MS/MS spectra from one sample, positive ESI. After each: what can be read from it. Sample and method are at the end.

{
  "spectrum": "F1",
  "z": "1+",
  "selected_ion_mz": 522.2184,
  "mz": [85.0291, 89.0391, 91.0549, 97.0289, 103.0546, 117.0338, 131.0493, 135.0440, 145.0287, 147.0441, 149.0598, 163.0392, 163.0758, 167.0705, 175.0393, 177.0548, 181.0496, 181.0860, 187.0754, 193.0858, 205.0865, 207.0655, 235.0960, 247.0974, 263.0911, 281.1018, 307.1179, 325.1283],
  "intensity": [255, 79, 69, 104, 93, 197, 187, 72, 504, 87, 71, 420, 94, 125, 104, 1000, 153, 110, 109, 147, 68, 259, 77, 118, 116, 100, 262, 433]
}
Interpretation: The ion is C22H36NO13+. (p = 0.91). Collision energy 27.5.
Peak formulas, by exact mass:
- m/z 85.0291 C4H5O2+
- m/z 89.0391 C7H5+
- m/z 91.0549 C7H7+
- m/z 97.0289 C5H5O2+
- m/z 103.0546 C8H7+
- m/z 117.0338 C8H5O+
- m/z 131.0493 C9H7O+
- m/z 135.0440 C8H7O2+
- m/z 145.0287 C9H5O2+
- m/z 147.0441 C9H7O2+
- m/z 149.0598 C9H9O2+
- m/z 163.0392 C9H7O3+
- m/z 163.0758 C10H11O2+
- m/z 167.0705 C9H11O3+
- m/z 175.0393 C10H7O3+
- m/z 177.0548 C10H9O3+
- m/z 181.0496 C9H9O4+
- m/z 181.0860 C10H13O3+
- m/z 187.0754 C12H11O2+
- m/z 193.0858 C11H13O3+
- m/z 205.0865 C12H13O3+
- m/z 207.0655 C11H11O4+
- m/z 247.0974 C14H15O4+
- m/z 263.0911 C14H15O5+
- m/z 281.1018 C14H17O6+
- m/z 325.1283 C16H21O7+ (C6H15NO6 lost)

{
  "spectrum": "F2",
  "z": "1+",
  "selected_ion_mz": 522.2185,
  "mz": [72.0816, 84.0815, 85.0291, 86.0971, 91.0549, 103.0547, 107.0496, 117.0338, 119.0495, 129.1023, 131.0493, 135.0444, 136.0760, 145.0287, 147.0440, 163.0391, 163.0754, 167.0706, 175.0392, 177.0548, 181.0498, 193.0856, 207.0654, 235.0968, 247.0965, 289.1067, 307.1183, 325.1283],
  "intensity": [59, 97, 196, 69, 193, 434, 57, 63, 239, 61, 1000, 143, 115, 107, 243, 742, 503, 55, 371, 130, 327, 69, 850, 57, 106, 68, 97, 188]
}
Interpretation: The ion is C22H36NO13+. (p = 1.00). Collision energy 27.5.
Peak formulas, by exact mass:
- m/z 85.0291 C4H5O2+
- m/z 91.0549 C7H7+
- m/z 103.0547 C8H7+
- m/z 107.0496 C7H7O+
- m/z 117.0338 C8H5O+
- m/z 119.0495 C8H7O+
- m/z 131.0493 C9H7O+
- m/z 135.0444 C8H7O2+
- m/z 145.0287 C9H5O2+
- m/z 147.0440 C9H7O2+
- m/z 163.0391 C9H7O3+
- m/z 163.0754 C10H11O2+
- m/z 167.0706 C9H11O3+
- m/z 175.0392 C10H7O3+
- m/z 177.0548 C10H9O3+
- m/z 181.0498 C9H9O4+
- m/z 193.0856 C11H13O3+
- m/z 207.0654 C11H11O4+
- m/z 235.0968 C13H15O4+
- m/z 247.0965 C14H15O4+
- m/z 325.1283 C16H21O7+ (C6H15NO6 lost)

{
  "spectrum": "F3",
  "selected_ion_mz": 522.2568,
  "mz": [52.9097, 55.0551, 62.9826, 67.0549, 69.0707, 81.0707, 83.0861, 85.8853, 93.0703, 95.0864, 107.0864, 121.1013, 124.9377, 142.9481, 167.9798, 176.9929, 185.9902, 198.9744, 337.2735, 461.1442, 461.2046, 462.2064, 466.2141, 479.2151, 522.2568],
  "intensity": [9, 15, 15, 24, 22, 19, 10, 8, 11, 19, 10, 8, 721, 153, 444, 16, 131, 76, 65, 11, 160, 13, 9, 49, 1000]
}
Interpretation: Unassigned. Collision energy 27.5.

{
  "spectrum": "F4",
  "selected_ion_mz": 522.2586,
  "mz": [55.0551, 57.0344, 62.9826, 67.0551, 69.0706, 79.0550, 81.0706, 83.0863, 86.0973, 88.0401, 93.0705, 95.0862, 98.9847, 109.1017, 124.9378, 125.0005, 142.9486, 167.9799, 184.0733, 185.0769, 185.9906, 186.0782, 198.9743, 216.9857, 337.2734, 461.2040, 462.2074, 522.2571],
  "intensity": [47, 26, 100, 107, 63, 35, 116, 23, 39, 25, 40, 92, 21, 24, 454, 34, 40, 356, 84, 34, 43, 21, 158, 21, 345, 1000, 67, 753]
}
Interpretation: No confident match or formula. Collision energy 27.5.

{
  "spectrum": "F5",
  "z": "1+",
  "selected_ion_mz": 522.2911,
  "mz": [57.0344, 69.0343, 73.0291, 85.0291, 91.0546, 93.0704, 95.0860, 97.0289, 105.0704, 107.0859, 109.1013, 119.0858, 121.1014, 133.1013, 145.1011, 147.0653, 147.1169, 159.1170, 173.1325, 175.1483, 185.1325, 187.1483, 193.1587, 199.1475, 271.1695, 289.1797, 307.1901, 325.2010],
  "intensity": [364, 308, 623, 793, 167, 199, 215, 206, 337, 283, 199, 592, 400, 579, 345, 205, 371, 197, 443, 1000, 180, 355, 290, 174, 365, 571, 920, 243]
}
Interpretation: Ion C24H44NO11+, likely [M+NH4]+ of C24H40O11; structure open. (p = 0.93). Collision energy 27.5.
Peak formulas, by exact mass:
- m/z 57.0344 C3H5O+
- m/z 69.0343 C4H5O+
- m/z 73.0291 C3H5O2+
- m/z 85.0291 C4H5O2+
- m/z 91.0546 C7H7+
- m/z 93.0704 C7H9+
- m/z 95.0860 C7H11+
- m/z 97.0289 C5H5O2+
- m/z 105.0704 C8H9+
- m/z 107.0859 C8H11+
- m/z 109.1013 C8H13+
- m/z 119.0858 C9H11+
- m/z 121.1014 C9H13+
- m/z 133.1013 C10H13+
- m/z 145.1011 C11H13+
- m/z 147.0653 C6H11O4+
- m/z 147.1169 C11H15+
- m/z 159.1170 C12H15+
- m/z 173.1325 C13H17+
- m/z 175.1483 C13H19+
- m/z 185.1325 C14H17+
- m/z 187.1483 C14H19+
- m/z 193.1587 C13H21O+
- m/z 271.1695 C18H23O2+
- m/z 325.2010 C18H29O5+ (C6H15NO6 lost)

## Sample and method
Organism listed for the study: Platycodon grandiflorus
Instrument: Q Exactive
Project: Reference metabolome of Platycodon grandiflorus, several tissues, redundant spectra removed
